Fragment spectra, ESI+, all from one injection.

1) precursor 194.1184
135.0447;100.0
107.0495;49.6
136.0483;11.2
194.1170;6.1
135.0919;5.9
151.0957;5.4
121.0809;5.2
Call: The ion is C11H16NO2+. RT = 552 s.
Peak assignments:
107.0495 C7H7O+
135.0447 C8H7O2+
194.1170 C11H16NO2+ (precursor)
Ranked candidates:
0.14 (4-carboxyphenyl)methyl-trimethylazanium, C[N+](C)(C)Cc1ccc(C(=O)O)cc1 as [M]+
0.03 2-phenyl-2-(trimethylazaniumyl)acetate, C[N+](C)(C)C(C(=O)[O-])c1ccccc1 as [M+H]+
0.03 C[N+](C)(C)CC(=O)c1ccc(O)cc1 as [M]+ (in silico)
0.80 other

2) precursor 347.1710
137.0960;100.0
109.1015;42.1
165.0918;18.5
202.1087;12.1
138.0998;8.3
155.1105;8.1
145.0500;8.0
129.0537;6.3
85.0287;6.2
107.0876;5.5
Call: The ion is C16H27O8+. RT = 196 s.
Peak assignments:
85.0287 C4H5O2+
109.1015 C8H13+
137.0960 C9H13O+
145.0500 C6H9O4+
165.0918 C10H13O2+

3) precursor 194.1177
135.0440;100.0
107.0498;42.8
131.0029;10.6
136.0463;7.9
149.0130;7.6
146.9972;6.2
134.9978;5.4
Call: The ion is C11H16NO2+. RT = 430 s.
Peak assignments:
107.0498 C7H7O+
135.0440 C8H7O2+

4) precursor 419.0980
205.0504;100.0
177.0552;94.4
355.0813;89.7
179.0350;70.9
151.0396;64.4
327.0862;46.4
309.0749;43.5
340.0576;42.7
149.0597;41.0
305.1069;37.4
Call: The ion is C20H19O10+. RT = 225 s.
Peak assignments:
149.0597 C9H9O2+
151.0396 C8H7O3+
177.0552 C10H9O3+
179.0350 C9H7O4+
205.0504 C11H9O4+
309.0749 C18H13O5+
327.0862 C18H15O6+
340.0576 C18H12O7+•
355.0813 C19H15O7+

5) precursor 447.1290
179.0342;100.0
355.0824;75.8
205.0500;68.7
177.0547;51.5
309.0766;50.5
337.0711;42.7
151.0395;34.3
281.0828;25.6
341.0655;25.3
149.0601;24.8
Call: C22H23O10+; most likely C22H22O10 as [M+H]+. No structure assigned. RT = 276 s.
Peak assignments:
149.0601 C9H9O2+
151.0395 C8H7O3+
177.0547 C10H9O3+
179.0342 C9H7O4+
205.0500 C11H9O4+
281.0828 C17H13O4+
309.0766 C18H13O5+
337.0711 C19H13O6+
341.0655 C18H13O7+
355.0824 C19H15O7+

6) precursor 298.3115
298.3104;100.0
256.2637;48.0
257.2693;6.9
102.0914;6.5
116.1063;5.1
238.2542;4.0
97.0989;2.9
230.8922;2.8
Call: C19H40NO+; most likely C19H39NO as [M+H]+. No structure assigned. RT = 526 s.
Peak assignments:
102.0914 C5H12NO+
116.1063 C6H14NO+
238.2542 C16H32N+
256.2637 C16H34NO+
298.3104 C19H40NO+ (precursor)

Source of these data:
Organism or sample type: Malus domestica
Instrument: maXis
Material: apple cider
Strain: Fuji
Method: maXis Impact HD, C18, positive
Extract: ethanol-water (9:1)
